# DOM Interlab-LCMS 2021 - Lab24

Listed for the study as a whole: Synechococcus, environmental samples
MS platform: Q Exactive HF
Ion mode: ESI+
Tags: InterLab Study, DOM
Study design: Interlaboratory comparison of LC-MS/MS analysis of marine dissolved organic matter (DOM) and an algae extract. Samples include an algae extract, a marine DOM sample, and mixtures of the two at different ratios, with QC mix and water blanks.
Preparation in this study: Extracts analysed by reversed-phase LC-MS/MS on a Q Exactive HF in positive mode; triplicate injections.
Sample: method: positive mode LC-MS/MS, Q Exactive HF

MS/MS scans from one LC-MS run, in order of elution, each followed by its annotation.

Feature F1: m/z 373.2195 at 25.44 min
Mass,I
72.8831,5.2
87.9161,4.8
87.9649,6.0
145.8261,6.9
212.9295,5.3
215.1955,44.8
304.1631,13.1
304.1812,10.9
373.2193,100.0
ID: No confident match or formula.

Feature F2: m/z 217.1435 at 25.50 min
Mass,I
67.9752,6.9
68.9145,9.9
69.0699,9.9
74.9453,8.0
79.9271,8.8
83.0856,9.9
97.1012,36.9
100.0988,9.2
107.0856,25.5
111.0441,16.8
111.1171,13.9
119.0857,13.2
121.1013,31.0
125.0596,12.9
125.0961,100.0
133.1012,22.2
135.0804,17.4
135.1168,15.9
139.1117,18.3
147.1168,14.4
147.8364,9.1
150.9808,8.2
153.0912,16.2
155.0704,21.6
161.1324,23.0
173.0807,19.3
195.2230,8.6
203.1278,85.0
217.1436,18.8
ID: C11H21O4+; most likely C11H20O4 as [M+H]+. No structure assigned.
Peaks:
  217.1436 C11H21O4+ (precursor)
  203.1278 C10H19O4+ (CH2 lost)
  173.0807 C8H13O4+ (C3H8 lost)
  155.0704 C8H11O3+ (C3H10O lost)
  153.0912 C9H13O2+ (C2H8O2 lost)
  139.1117 C9H15O+ (C2H6O3 lost)
  135.1168 C10H15+ (CH6O4 lost)
  135.0804 C9H11O+ (C2H10O3 lost)
  133.1012 C10H13+ (CH8O4 lost)
  125.0961 C8H13O+ (C3H8O3 lost)
  121.1013 C9H13+ (C2H8O4 lost)
  119.0857 C9H11+ (C2H10O4 lost)
  111.1171 C8H15+
  111.0441 C6H7O2+
  107.0856 C8H11+
  97.1012 C7H13+
  83.0856 C6H11+
  69.0699 C5H9+

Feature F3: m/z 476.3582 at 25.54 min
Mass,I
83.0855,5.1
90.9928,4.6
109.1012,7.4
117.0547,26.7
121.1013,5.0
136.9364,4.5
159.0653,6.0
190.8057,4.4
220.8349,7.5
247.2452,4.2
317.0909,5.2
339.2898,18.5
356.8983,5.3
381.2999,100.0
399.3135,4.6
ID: C25H50NO7+; most likely C25H46O7 as [M+NH4]+. No structure assigned.
Peaks:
  381.2999 C23H41O4+ (C2H9NO3 lost)
  339.2898 C21H39O3+
  159.0653 C7H11O4+
  121.1013 C9H13+
  117.0547 C5H9O3+
  109.1012 C8H13+
  83.0855 C6H11+
Candidates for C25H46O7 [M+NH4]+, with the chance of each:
  CCCCCCCCCCCCCCCC(CC(=O)OC(CO)COC(C)=O)OC(C)=O: 9%
  none of these: 91%

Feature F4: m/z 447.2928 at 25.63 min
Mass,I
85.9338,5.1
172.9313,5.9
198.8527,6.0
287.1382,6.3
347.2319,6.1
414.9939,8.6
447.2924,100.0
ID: No confident match or formula.

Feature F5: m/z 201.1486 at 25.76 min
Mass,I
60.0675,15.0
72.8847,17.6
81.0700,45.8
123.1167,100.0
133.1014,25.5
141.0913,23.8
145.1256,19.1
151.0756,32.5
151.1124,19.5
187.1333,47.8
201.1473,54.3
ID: C11H21O3+; most likely C11H20O3 as [M+H]+. No structure assigned.
Peaks:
  201.1473 C11H21O3+ (precursor)
  187.1333 C10H19O3+ (CH2 lost)
  151.1124 C10H15O+ (CH6O2 lost)
  141.0913 C8H13O2+ (C3H8O lost)
  133.1014 C10H13+ (CH8O3 lost)
  123.1167 C9H15+ (C2H6O3 lost)
  81.0700 C6H9+

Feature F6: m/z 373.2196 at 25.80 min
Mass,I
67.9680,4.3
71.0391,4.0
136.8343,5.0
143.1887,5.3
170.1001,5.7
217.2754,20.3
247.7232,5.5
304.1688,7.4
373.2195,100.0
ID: No confident match or formula.

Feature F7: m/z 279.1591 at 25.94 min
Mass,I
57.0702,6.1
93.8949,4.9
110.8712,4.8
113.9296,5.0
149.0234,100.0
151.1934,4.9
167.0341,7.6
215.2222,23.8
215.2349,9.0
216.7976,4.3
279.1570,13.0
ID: C16H23O4+; most likely C16H22O4 as [M+H]+. No structure assigned. Class: Benzene and substituted derivatives.
Peaks:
  279.1570 C16H23O4+ (precursor)
  167.0341 C8H7O4+
  149.0234 C8H5O3+
  57.0702 C4H9+
Candidates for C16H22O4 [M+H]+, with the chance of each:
  Diisobutyl phthalate, CC(C)COC(=O)c1ccccc1C(=O)OCC(C)C: 29%
  Octyl hydrogen phthalate, CCCCCCCCOC(=O)c1ccccc1C(=O)O: 12%
  Dibutyl phthalate, CCCCOC(=O)c1ccccc1C(=O)OCCCC: 10%
  none of these: 49%

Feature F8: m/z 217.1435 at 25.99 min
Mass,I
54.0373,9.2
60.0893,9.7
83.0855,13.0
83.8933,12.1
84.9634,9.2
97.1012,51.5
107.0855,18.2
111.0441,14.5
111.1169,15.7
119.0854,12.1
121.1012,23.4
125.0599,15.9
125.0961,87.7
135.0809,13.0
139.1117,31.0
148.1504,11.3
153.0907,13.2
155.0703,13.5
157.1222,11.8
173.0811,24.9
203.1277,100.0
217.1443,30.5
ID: C11H21O4+; most likely C11H20O4 as [M+H]+. No structure assigned.
Peaks:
  217.1443 C11H21O4+ (precursor)
  203.1277 C10H19O4+ (CH2 lost)
  173.0811 C8H13O4+ (C3H8 lost)
  157.1222 C9H17O2+ (C2H4O2 lost)
  155.0703 C8H11O3+ (C3H10O lost)
  153.0907 C9H13O2+ (C2H8O2 lost)
  139.1117 C9H15O+ (C2H6O3 lost)
  135.0809 C9H11O+ (C2H10O3 lost)
  125.0961 C8H13O+ (C3H8O3 lost)
  121.1012 C9H13+ (C2H8O4 lost)
  119.0854 C9H11+ (C2H10O4 lost)
  111.1169 C8H15+
  111.0441 C6H7O2+
  107.0855 C8H11+
  97.1012 C7H13+
  83.0855 C6H11+

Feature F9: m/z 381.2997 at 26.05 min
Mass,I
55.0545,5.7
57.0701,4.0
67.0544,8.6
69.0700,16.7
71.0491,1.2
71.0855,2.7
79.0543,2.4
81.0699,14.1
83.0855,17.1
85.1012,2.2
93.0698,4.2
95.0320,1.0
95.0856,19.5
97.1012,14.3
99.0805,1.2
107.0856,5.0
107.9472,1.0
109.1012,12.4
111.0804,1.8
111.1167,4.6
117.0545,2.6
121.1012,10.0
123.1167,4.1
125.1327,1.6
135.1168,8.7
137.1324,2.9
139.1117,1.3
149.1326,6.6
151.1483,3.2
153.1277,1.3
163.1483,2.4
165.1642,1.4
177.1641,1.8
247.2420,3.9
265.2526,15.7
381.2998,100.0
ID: Composition C23H41O4+; not identified further. Class: Glycerolipids.
Peaks:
  381.2998 C23H41O4+ (precursor)
  265.2526 C18H33O+
  247.2420 C18H31+
  177.1641 C13H21+
  165.1642 C12H21+
  163.1483 C12H19+
  153.1277 C10H17O+
  151.1483 C11H19+
  149.1326 C11H17+
  139.1117 C9H15O+
  137.1324 C10H17+
  135.1168 C10H15+
  125.1327 C9H17+
  123.1167 C9H15+
  121.1012 C9H13+
  117.0545 C5H9O3+
  111.1167 C8H15+
  111.0804 C7H11O+
  109.1012 C8H13+
  107.0856 C8H11+
  99.0805 C6H11O+
  97.1012 C7H13+
  95.0856 C7H11+
  93.0698 C7H9+
  85.1012 C6H13+
  83.0855 C6H11+
  81.0699 C6H9+
  79.0543 C6H7+
  71.0855 C5H11+
  71.0491 C4H7O+
  69.0700 C5H9+
  67.0544 C5H7+
  57.0701 C4H9+
  55.0545 C4H7+

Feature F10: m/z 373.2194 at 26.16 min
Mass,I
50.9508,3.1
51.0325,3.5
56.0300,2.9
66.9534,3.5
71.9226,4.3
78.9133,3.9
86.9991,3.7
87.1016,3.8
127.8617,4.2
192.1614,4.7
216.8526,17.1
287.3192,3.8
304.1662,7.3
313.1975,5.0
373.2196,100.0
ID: No confident match or formula.

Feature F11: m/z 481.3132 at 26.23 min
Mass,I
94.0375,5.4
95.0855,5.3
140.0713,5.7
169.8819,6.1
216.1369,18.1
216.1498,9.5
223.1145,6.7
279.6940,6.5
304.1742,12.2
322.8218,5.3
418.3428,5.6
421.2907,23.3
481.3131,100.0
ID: No confident match or formula.

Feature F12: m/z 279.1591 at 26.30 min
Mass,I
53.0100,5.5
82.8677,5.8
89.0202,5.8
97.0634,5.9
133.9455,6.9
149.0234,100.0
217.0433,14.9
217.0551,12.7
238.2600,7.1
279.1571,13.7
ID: C16H23O4+; most likely C16H22O4 as [M+H]+. No structure assigned.
Peaks:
  279.1571 C16H23O4+ (precursor)
  149.0234 C8H5O3+
Candidates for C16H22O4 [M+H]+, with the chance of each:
  Octyl hydrogen phthalate, CCCCCCCCOC(=O)c1ccccc1C(=O)O: 13%
  Diisobutyl phthalate, CC(C)COC(=O)c1ccccc1C(=O)OCC(C)C: 5%
  Dibutyl phthalate, CCCCOC(=O)c1ccccc1C(=O)OCCCC: 4%
  none of these: 78%
